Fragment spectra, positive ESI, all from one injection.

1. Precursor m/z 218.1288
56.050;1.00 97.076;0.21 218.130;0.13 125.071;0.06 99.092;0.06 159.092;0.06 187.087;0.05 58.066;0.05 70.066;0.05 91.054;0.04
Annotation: [M+H]+, C12H15N3O, CNc1c(C)n(C)n(-c2ccccc2)c1=O, Noramidopyrine [level 2]. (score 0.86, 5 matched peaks). tR 4.9 min.
Assigned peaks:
  218.130 = C12H16N3O+ (precursor)
  159.092 = C10H11N2+ (C2H5NO lost)
  97.076 = C5H9N2+ (C7H7NO lost)
  70.066 = C4H8N+ (C8H8N2O lost)
  58.066 = C3H8N+ (C9H8N2O lost)
  56.050 = C3H6N+ (C9H10N2O lost)

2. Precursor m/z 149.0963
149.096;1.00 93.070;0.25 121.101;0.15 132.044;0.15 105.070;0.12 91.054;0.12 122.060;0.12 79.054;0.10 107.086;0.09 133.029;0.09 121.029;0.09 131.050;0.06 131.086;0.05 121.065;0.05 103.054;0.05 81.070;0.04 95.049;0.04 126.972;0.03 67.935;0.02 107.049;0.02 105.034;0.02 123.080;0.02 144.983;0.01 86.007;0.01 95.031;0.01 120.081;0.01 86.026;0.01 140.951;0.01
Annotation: Ion formula C10H13O+; adduct and structure open. tR 5.0 min.
Assigned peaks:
  149.096 = C10H13O+ (precursor)
  131.086 = C10H11+ (H2O lost)
  123.080 = C8H11O+ (C2H2 lost)
  121.101 = C9H13+ (CO lost)
  121.065 = C8H9O+ (C2H4 lost)
  107.086 = C8H11+ (C2H2O lost)
  107.049 = C7H7O+ (C3H6 lost)
  105.070 = C8H9+ (C2H4O lost)
  105.034 = C7H5O+ (C3H8 lost)
  103.054 = C8H7+ (C2H6O lost)
  95.049 = C6H7O+ (C4H6 lost)
  93.070 = C7H9+ (C3H4O lost)
  91.054 = C7H7+ (C3H6O lost)
  81.070 = C6H9+ (C4H4O lost)
  79.054 = C6H7+ (C4H6O lost)

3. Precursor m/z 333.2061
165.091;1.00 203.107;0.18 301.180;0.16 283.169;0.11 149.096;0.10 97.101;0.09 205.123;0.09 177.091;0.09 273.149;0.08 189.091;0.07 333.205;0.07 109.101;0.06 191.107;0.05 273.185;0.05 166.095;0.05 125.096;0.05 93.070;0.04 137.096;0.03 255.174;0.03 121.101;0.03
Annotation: Ion C20H29O4+, likely [M+H]+ of C20H28O4; structure open. tR 5.0 min.
Assigned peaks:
  333.205 = C20H29O4+ (precursor)
  301.180 = C19H25O3+ (CH4O lost)
  283.169 = C19H23O2+ (CH6O2 lost)
  273.185 = C18H25O2+ (C2H4O2 lost)
  273.149 = C17H21O3+ (C3H8O lost)
  205.123 = C13H17O2+ (C7H12O2 lost)
  203.107 = C13H15O2+ (C7H14O2 lost)
  191.107 = C12H15O2+ (C8H14O2 lost)
  189.091 = C12H13O2+ (C8H16O2 lost)
  177.091 = C11H13O2+ (C9H16O2 lost)
  165.091 = C10H13O2+ (C10H16O2 lost)
  149.096 = C10H13O+ (C10H16O3 lost)
  125.096 = C8H13O+
  109.101 = C8H13+
  97.101 = C7H13+

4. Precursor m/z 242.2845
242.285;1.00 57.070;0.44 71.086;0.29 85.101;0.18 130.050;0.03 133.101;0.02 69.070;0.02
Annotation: Ion formula C16H36N+; adduct and structure open. Class: Organonitrogen compounds. tR 5.0 min.
Assigned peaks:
  242.285 = C16H36N+ (precursor)
  85.101 = C6H13+ (C10H23N lost)
  71.086 = C5H11+ (C11H25N lost)
  57.070 = C4H9+ (C12H27N lost)

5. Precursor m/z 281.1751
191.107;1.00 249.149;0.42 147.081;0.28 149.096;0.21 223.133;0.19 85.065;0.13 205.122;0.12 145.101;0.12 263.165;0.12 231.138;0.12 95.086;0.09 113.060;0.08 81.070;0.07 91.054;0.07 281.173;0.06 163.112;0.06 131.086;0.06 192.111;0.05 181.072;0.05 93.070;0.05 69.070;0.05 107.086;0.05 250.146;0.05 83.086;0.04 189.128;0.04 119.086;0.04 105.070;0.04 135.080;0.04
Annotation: Ion formula C16H25O4+; adduct and structure open. tR 5.0 min.
Assigned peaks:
  281.173 = C16H25O4+ (precursor)
  263.165 = C16H23O3+ (H2O lost)
  249.149 = C15H21O3+ (CH4O lost)
  231.138 = C15H19O2+ (CH6O2 lost)
  223.133 = C13H19O3+ (C3H6O lost)
  205.122 = C13H17O2+ (C3H8O2 lost)
  191.107 = C12H15O2+ (C4H10O2 lost)
  189.128 = C13H17O+ (C3H8O3 lost)
  163.112 = C11H15O+ (C5H10O3 lost)
  149.096 = C10H13O+ (C6H12O3 lost)
  147.081 = C10H11O+ (C6H14O3 lost)
  145.101 = C11H13+ (C5H12O4 lost)
  135.080 = C9H11O+ (C7H14O3 lost)
  131.086 = C10H11+ (C6H14O4 lost)
  119.086 = C9H11+ (C7H14O4 lost)
  113.060 = C6H9O2+ (C10H16O2 lost)
  107.086 = C8H11+ (C8H14O4 lost)
  105.070 = C8H9+ (C8H16O4 lost)
  95.086 = C7H11+ (C9H14O4 lost)
  93.070 = C7H9+ (C9H16O4 lost)
  91.054 = C7H7+ (C9H18O4 lost)
  85.065 = C5H9O+ (C11H16O3 lost)
  83.086 = C6H11+ (C10H14O4 lost)
  81.070 = C6H9+
  69.070 = C5H9+

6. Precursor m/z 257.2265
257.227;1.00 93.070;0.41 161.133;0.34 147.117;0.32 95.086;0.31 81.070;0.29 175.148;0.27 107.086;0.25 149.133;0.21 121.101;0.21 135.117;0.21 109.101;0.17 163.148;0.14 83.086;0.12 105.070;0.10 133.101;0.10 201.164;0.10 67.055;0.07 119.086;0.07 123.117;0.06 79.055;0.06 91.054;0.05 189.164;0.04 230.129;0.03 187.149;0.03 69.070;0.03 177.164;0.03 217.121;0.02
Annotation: Ion formula C19H29+; adduct and structure open. Class: Steroids and steroid derivatives. tR 5.0 min.
Chance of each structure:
  Androstane-3,17-diol, CC12CCC3C(CCC4CC(O)CCC43C)C1CCC2O as [M+H-2H2O]+: 8%
  CC12CCCC1C1CC=C3CC(O)CCC3(C)C1CC2 as [M+H-H2O]+: 8%
  CC12CCCC=C1CCC1C2CCC2(C)C(O)CCC12 as [M+H-H2O]+: 8%
  not listed: 76%
Assigned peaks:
  257.227 = C19H29+ (precursor)
  201.164 = C15H21+ (C4H8 lost)
  189.164 = C14H21+ (C5H8 lost)
  187.149 = C14H19+ (C5H10 lost)
  177.164 = C13H21+ (C6H8 lost)
  175.148 = C13H19+ (C6H10 lost)
  163.148 = C12H19+ (C7H10 lost)
  161.133 = C12H17+ (C7H12 lost)
  149.133 = C11H17+ (C8H12 lost)
  147.117 = C11H15+ (C8H14 lost)
  135.117 = C10H15+ (C9H14 lost)
  133.101 = C10H13+ (C9H16 lost)
  123.117 = C9H15+ (C10H14 lost)
  121.101 = C9H13+ (C10H16 lost)
  119.086 = C9H11+ (C10H18 lost)
  109.101 = C8H13+ (C11H16 lost)
  107.086 = C8H11+ (C11H18 lost)
  105.070 = C8H9+ (C11H20 lost)
  95.086 = C7H11+ (C12H18 lost)
  93.070 = C7H9+ (C12H20 lost)
  91.054 = C7H7+ (C12H22 lost)
  83.086 = C6H11+ (C13H18 lost)
  81.070 = C6H9+ (C13H20 lost)
  79.055 = C6H7+ (C13H22 lost)
  69.070 = C5H9+ (C14H20 lost)
  67.055 = C5H7+ (C14H22 lost)

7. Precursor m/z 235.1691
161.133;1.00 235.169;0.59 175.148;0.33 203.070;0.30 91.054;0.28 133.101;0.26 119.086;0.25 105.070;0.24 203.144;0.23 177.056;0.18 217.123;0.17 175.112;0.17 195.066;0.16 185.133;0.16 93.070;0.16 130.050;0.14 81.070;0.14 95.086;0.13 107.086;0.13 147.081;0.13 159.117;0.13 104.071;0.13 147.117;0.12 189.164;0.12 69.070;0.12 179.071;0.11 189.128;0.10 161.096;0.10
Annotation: Ion formula C15H23O2+; adduct and structure open. tR 5.1 min.
Assigned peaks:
  235.169 = C15H23O2+ (precursor)
  203.144 = C14H19O+ (CH4O lost)
  189.164 = C14H21+ (CH2O2 lost)
  189.128 = C13H17O+ (C2H6O lost)
  185.133 = C14H17+ (CH6O2 lost)
  175.148 = C13H19+ (C2H4O2 lost)
  175.112 = C12H15O+ (C3H8O lost)
  161.133 = C12H17+ (C3H6O2 lost)
  161.096 = C11H13O+ (C4H10O lost)
  159.117 = C12H15+ (C3H8O2 lost)
  147.117 = C11H15+ (C4H8O2 lost)
  147.081 = C10H11O+ (C5H12O lost)
  133.101 = C10H13+ (C5H10O2 lost)
  119.086 = C9H11+ (C6H12O2 lost)
  107.086 = C8H11+ (C7H12O2 lost)
  105.070 = C8H9+ (C7H14O2 lost)
  95.086 = C7H11+ (C8H12O2 lost)
  93.070 = C7H9+ (C8H14O2 lost)
  91.054 = C7H7+ (C8H16O2 lost)
  81.070 = C6H9+ (C9H14O2 lost)
  69.070 = C5H9+ (C10H14O2 lost)

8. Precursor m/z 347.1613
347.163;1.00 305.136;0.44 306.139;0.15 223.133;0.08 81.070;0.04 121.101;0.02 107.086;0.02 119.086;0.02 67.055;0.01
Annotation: Not annotated. tR 5.1 min.

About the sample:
Species: Homo sapiens
MS platform: Q Exactive
Extract: methanol
Clinical group: healthy
Method: C18 positive ESI, Q Exactive
Material: urine
Study: Amerindians UrbanizationGradient
